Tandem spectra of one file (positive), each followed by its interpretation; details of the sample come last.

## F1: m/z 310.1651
115.052	2
119.049	10	C8H7O+
147.044	16	C9H7O2+ coumaroyl acylium
148.049	3
151.040	3	C8H7O3+
175.039	28
176.042	4
179.075	2
207.065	19	C11H11O4+
208.068	3
236.068	3
251.092	100	C13H15O5+
252.095	13
310.166	17	C16H24NO5+ (precursor)
Call: Sinapine, C16H24NO5, [M]+, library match (level 2). SMILES COc1cc(C=CC(=O)OCC[N+](C)(C)C)cc(OC)c1O. Compound class: Cinnamic acids and derivatives. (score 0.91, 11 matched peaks). RT = 196 s

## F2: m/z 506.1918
119.049	6	C8H7O+
119.072	26
120.078	10
123.045	6	C7H7O2+
134.060	20	C8H8NO+
136.076	24	C8H10NO+
146.059	16
148.070	6
165.099	6
176.068	15
187.107	17	C8H15N2O3+
211.020	6
219.080	8	C16H11O+
252.103	16
254.116	16	C13H18O5+•
256.095	7
269.129	35	C16H17N2O2+
270.128	10
280.099	8
298.105	6
315.134	100	C17H19N2O4+
316.138	14
461.172	13	C26H25N2O6+
478.200	23
479.198	10
489.165	17	C27H25N2O7+
490.173	9
506.190	29	C27H28N3O7+ (precursor)
Call: Likely formula C27H27N3O7 ([M+H]+, ion C27H28N3O7+). Likely class: Carboxylic acids and derivatives. (p = 0.95). RT = 199 s.
Possible structures for C27H27N3O7 [M+H]+ (probability): NC1Cc2ccc(O)c(c2)Oc2ccc(cc2)CC(C(=O)O)NC(=O)C(Cc2ccc(O)cc2)NC1=O (in silico), p=14% | NC1Cc2ccc(cc2)Oc2cc(ccc2O)CC(C(=O)O)N=C(O)C(Cc2ccc(O)cc2)N=C1O (in silico), p=3% | something else, p=83%

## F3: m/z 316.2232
120.079	9
132.101	15	C6H14NO2+
156.139	5	C9H18NO+
157.134	100	C8H17N2O+
158.139	4
185.128	48	C9H17N2O2+
186.132	9
203.138	7	C9H19N2O3+
245.180	4
272.145	8
298.207	4
314.198	4
316.222	6	C15H30N3O4+ (precursor)
Call: Likely formula C15H29N3O4 ([M+H]+, ion C15H30N3O4+). (p = 0.99). RT = 205 s.
Possible structures for C15H29N3O4 [M+H]+ (probability): Leu-Ala-Leu, CC(C)CC(N)C(=O)NC(C)C(=O)NC(CC(C)C)C(=O)O, p=6% | Ala-Ile-Ile, CCC(C)C(NC(=O)C(NC(=O)C(C)N)C(C)CC)C(=O)O, p=3% | Ala-Leu-Ile, CCC(C)C(NC(=O)C(CC(C)C)NC(=O)C(C)N)C(=O)O, p=3% | something else, p=88%

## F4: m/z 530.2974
120.081	6	C8H10N+
124.073	5
127.086	34	C6H11N2O+
155.080	26	C5H9N5O+•
159.088	8	C5H11N4O2+
167.081	5	C8H11N2O2+
183.150	8
217.137	5
227.175	7	C12H23N2O2+
229.155	100	C11H21N2O3+
230.160	16
231.137	7
231.159	10
274.154	8	C15H20N3O2+
284.140	7	C16H18N3O2+
302.152	36	C18H22O4+•
318.179	5
376.224	14	C20H30N3O4+
399.199	12
512.297	5
530.298	79	C27H40N5O6+ (precursor)
Call: Likely formula C27H39N5O6 ([M+H]+, ion C27H40N5O6+). Likely class: Polypeptides. (p = 0.95). RT = 238 s.
Possible structures for C27H39N5O6 [M+H]+ (probability): CCC(C)C(NC(=O)C1CCCN1C(=O)C(Cc1ccccc1)NC(=O)C1CCCN1C(=O)CN)C(=O)O, p=49% | CC(C)CC(NC(=O)C1CCCN1C(=O)C(Cc1ccccc1)NC(=O)C1CCCN1C(=O)CN)C(=O)O, p=21% | something else, p=30%

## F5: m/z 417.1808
107.048	69	C7H7O+
108.052	13
116.067	5
130.065	30	C9H8N+
144.081	8	C10H10N+
146.061	20	C9H8NO+
147.064	6
150.091	7	C9H12NO+
154.068	6
159.092	11	C10H11N2+
170.054	5
188.071	81	C11H10NO2+
189.071	7
189.113	9	C9H17O4+
205.097	9	C11H13N2O2+
234.091	25	C16H12NO+
236.108	8
253.094	5
293.127	6	C18H17N2O2+
294.111	100	C18H16NO3+
295.114	34
296.115	11
311.137	57
312.139	16
400.154	62	C25H22NO4+
401.156	13
417.179	17	C25H25N2O4+ (precursor)
Call: Likely formula C25H24N2O4 ([M+H]+, ion C25H25N2O4+). (p = 0.96). RT = 249 s

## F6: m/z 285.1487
105.069	17	C8H9+
107.049	100	C7H7O+
108.051	12
121.065	18	C8H9O+
130.074	6
131.085	13	C10H11+
133.064	36	C9H9O+
134.068	9
135.079	6
141.072	5
144.058	9
145.063	17
146.069	5
147.081	41	C10H11O+
148.083	7
159.081	47	C11H11O+
160.083	9
173.096	22	C12H13O+
223.006	10
225.108	9
267.139	21	C18H19O2+
268.142	15
Call: Ion formula C18H21O3+; adduct and structure open. (p = 1.00). RT = 257 s

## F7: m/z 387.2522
105.069	6	C8H9+
121.101	8
131.084	7
141.067	5
143.087	7
145.103	8
147.117	10	C11H15+
157.099	6
171.115	9
183.117	6	C14H15+
196.126	5
197.133	24	C15H17+
198.138	9
199.149	10	C15H19+
201.163	5
206.131	5
211.149	5	C16H19+
213.161	8
215.142	7	C15H19O+
225.163	8	C17H21+
237.161	6
273.183	5
335.236	21
336.242	5
353.246	92
354.254	7
371.257	100
372.261	22
Call: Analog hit: 3alpha,6beta,7beta,12alpha-Tetrahydroxy-5beta-cholan-24-oic Acid | CC(CCC(=O)O)C1CCC2C3C(O)C(O)C4CC(O)CCC4(C)C3CC(O)C12C | [M+H-2H2O]+ | delta -2.0157 | -H2. 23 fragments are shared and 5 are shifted. Ion formula C24H35O4+. The link is tentative. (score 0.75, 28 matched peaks). RT = 273 s

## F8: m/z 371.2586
105.072	4
131.086	4	C10H11+
133.101	4	C10H13+
143.086	6	C11H11+
145.102	10	C11H13+
155.086	12	C12H11+
157.101	11	C12H13+
159.116	7	C12H15+
169.100	14	C13H13+
170.104	5
171.117	7	C13H15+
182.108	6
183.116	13	C14H15+
185.133	8	C14H17+
195.116	4
197.132	28	C15H17+
198.139	4
199.147	7	C15H19+
211.149	13	C16H19+
225.163	7	C17H21+
237.164	7	C18H21+
252.187	4
253.195	5	C19H25+
270.199	4
311.200	10
353.247	67	C24H33O2+
354.252	18
371.257	100	C24H35O3+ (precursor)
Call: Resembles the [M+H-2H2O]+ spectrum of cholic acid (CC(CCC(=O)O)C1CCC2C3C(O)CC4CC(O)CCC4(C)C3CC(O)C12C, m/z 373.2737); the precursor differs by -H2. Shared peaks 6, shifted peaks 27. Ion formula C24H35O3+. The scaffold is a hypothesis. Possibly an in-source product of F7. RT = 273 s

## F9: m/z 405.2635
119.085	10
133.102	13
145.101	16	C11H13+
147.117	9	C11H15+
157.102	17
159.119	23
169.099	12
183.119	15
185.132	11	C14H17+
195.118	16
197.134	32
211.148	20	C16H19+
235.147	11
243.137	19	C16H19O2+
251.177	11
305.225	30	C23H29+
323.235	35	C23H31O+
324.238	10
333.222	10	C24H29O+
351.231	100	C24H31O2+
352.235	26
369.242	97	C24H33O3+
370.244	32
371.254	16
387.253	88	C24H35O4+
388.255	29
389.256	10
405.263	11	C24H37O5+ (precursor)
Call: Level 3: C24H36O5 | [M+H]+ | 3a-7,12-diketo-cholanic-acid or isomer | CC(CCC(=O)O)C1CCC2C3C(=O)CC4CC(O)CCC4(C)C3CC(=O)C12C. Compound class: Lipids and lipid-like molecules / Steroids and steroid derivatives. RT = 286 s

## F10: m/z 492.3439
93.044	1	C5H5N2+
95.059	2
103.036	1
110.072	23	C5H8N3+
111.057	2
111.073	2
112.089	2
113.059	1	C6H9O2+
117.071	1
121.101	1	C9H13+
123.054	1	C6H7N2O+
133.099	2
136.076	1	C8H10NO+
156.077	17	C6H10N3O2+
157.080	2
175.148	1	C13H19+
361.248	1	C21H33N2O3+
386.313	6
387.318	2
388.331	2	C24H42N3O+
432.321	5	C25H42N3O3+
433.325	1
446.336	8	C26H44N3O3+
447.338	3
448.343	2
474.336	1
490.368	1
492.344	100	C27H46N3O5+ (precursor)
Call: Ion formula C27H46N3O5+; adduct and structure open. Likely class: Carboxylic acids and derivatives. (p = 0.99). RT = 303 s

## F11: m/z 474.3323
93.047	2
95.059	3
107.083	2
110.071	22	C5H8N3+
112.083	2
121.097	1	C4H13N2O2+
135.114	1	C5H15N2O2+
145.099	2
147.114	2
156.076	16	C6H10N3O2+
157.076	2	C10H9N2+
157.107	1
161.133	1	C12H17+
163.150	1
199.146	2
343.232	2
428.328	9	C26H42N3O2+
429.282	3
429.324	1
430.334	1
431.346	1
474.333	100	C27H44N3O4+ (precursor)
Call: Ion formula C27H44N3O4+; adduct and structure open. Likely class: Carboxylic acids and derivatives. (p = 0.94). RT = 309 s

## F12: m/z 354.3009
107.085	2
109.101	4
121.100	2
147.116	2
166.122	2
236.237	19	C16H30N+
237.241	3
276.265	2
278.248	8	C18H32NO+
336.290	100	C21H38NO2+
337.294	16
338.296	2
354.300	20	C21H40NO3+ (precursor)
Call: Likely formula C21H39NO3 ([M+H]+, ion C21H40NO3+). (p = 0.84). RT = 319 s

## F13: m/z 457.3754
109.103	2
112.085	3
113.072	2
114.103	3	C5H12N3+
115.088	3
116.070	11	C5H10NO2+
121.099	2
129.100	2
130.100	4
135.114	2
141.067	2	C6H9N2O2+
158.093	13	C6H12N3O2+
175.119	9	C6H15N4O2+
176.121	2
336.288	6
336.327	6	C22H42NO+
337.290	2
380.316	9	C23H42NO3+
381.314	2
391.290	4
422.337	3	C24H44N3O3+
427.184	2
428.191	2
439.390	3
441.345	2	C23H45N4O4+
454.350	4
455.354	4
457.375	100	C24H49N4O4+ (precursor)
Call: Ion formula C24H49N4O4+; adduct and structure open. Likely class: Carboxylic acids and derivatives. (p = 0.94). RT = 327 s

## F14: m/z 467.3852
98.094	2
109.101	2
112.075	2
114.091	2	C6H12NO+
126.092	18	C7H12NO+
127.095	3
128.071	7	C6H10NO2+
128.107	10	C7H14NO+
130.087	32	C6H12NO2+
131.088	4
144.103	4	C7H14NO2+
147.113	22	C6H15N2O2+
148.113	3	C10H14N+
171.112	3	C8H15N2O2+
172.062	2
172.097	18	C8H14NO3+
173.100	2
174.112	3	C8H16NO3+
189.123	54	C8H17N2O3+
189.163	2
190.125	4
303.269	8	C21H35O+
304.272	3
336.298	2
404.353	2
449.371	5	C27H49N2O3+
450.359	3	C27H48NO4+
467.385	100	C27H51N2O4+ (precursor)
Call: Likely formula C27H50N2O4 ([M+H]+, ion C27H51N2O4+). (p = 0.91). RT = 336 s

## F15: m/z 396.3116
121.102	3
135.116	5	C10H15+
219.211	2
236.238	100	C16H30N+
237.241	16
378.302	3
394.291	2
396.311	17	C23H42NO4+ (precursor)
Call: Ion formula C23H42NO4+; adduct and structure open. (p = 0.98). RT = 338 s

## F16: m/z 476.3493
93.044	1
95.060	2	C5H7N2+
110.072	20	C5H8N3+
111.055	1	C5H7N2O+
111.075	1
112.086	1	C5H10N3+
121.099	1
139.051	1
149.130	1
154.098	1
156.076	7	C6H10N3O2+
195.112	1
356.295	1
357.293	1
403.331	2	C25H43N2O2+
412.333	2	C26H42N3O+
413.320	1
415.329	1
430.343	29	C26H44N3O2+
431.344	9
432.352	3
444.395	1
476.350	100	C27H46N3O4+ (precursor)
Call: Ion formula C27H46N3O4+; adduct and structure open. (p = 0.99). RT = 341 s

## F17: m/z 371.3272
95.085	5	C7H11+
131.052	3
133.065	3
135.116	4
136.073	4
166.088	3
211.205	4	C14H27O+
212.235	28
213.241	8
239.175	3
241.177	4
245.156	3
247.166	4
268.263	100	C17H34NO+
269.266	12
311.223	3
352.315	4
355.263	22
369.184	4
371.329	8	C21H43N2O3+ (precursor)
Call: Ion formula C21H43N2O3+; adduct and structure open. (p = 0.98). RT = 343 s

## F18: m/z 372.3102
212.238	100	C14H30N+
213.240	14
214.245	2
370.299	3
372.310	10	C21H42NO4+ (precursor)
Call: Ion formula C21H42NO4+; adduct and structure open. (p = 0.90). RT = 347 s

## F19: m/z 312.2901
100.077	1	C5H10NO+
109.103	1
110.073	1
212.238	1	C14H30N+
213.240	1
226.256	3
236.236	2	C16H30N+
252.268	4	C17H34N+
253.270	1
254.248	14	C16H32NO+
255.250	3
256.147	1
310.274	1
312.290	100	C19H38NO2+ (precursor)
Call: Ion formula C19H38NO2+; adduct and structure open. (p = 0.99). RT = 348 s

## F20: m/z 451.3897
114.091	45	C6H12NO+
115.095	3
131.118	12	C6H15N2O+
155.118	4
173.129	94	C8H17N2O2+
174.131	9
175.073	2
176.093	4
313.272	6
433.380	2
451.390	100	C27H51N2O3+ (precursor)
Call: Tentative composition C27H51N2O3+. (p = 0.79). RT = 393 s

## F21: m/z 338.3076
95.085	1
119.083	1
121.102	1
123.118	1
146.107	1
149.135	1
159.121	1
263.237	1	C18H31O+
285.255	1
303.267	3	C21H35O+
304.270	1
320.295	22	C21H38NO+
321.298	7
322.300	1
338.306	100	C21H40NO2+ (precursor)
Call: Ion formula C21H40NO2+; adduct and structure open. (p = 1.00). RT = 394 s

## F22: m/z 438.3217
98.059	4
100.039	3
102.054	8	C4H8NO2+
116.071	14	C5H10NO2+
118.049	5	C4H8NO3+
128.107	5	C7H14NO+
142.085	5
144.064	4
159.114	3
160.061	4	C6H10NO4+
160.095	5
161.101	2
162.076	100	C6H12NO4+
163.080	8
341.188	2
435.275	5
436.269	3
438.321	17	C25H44NO5+ (precursor)
Call: Ion formula C25H44NO5+; adduct and structure open. (p = 0.98). RT = 400 s

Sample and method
Sample origin: Homo sapiens
MS platform: maXis
Study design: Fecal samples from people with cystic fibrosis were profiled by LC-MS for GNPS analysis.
Material: feces
Clinical group: cystic fibrosis
Data set: CF Fecal study
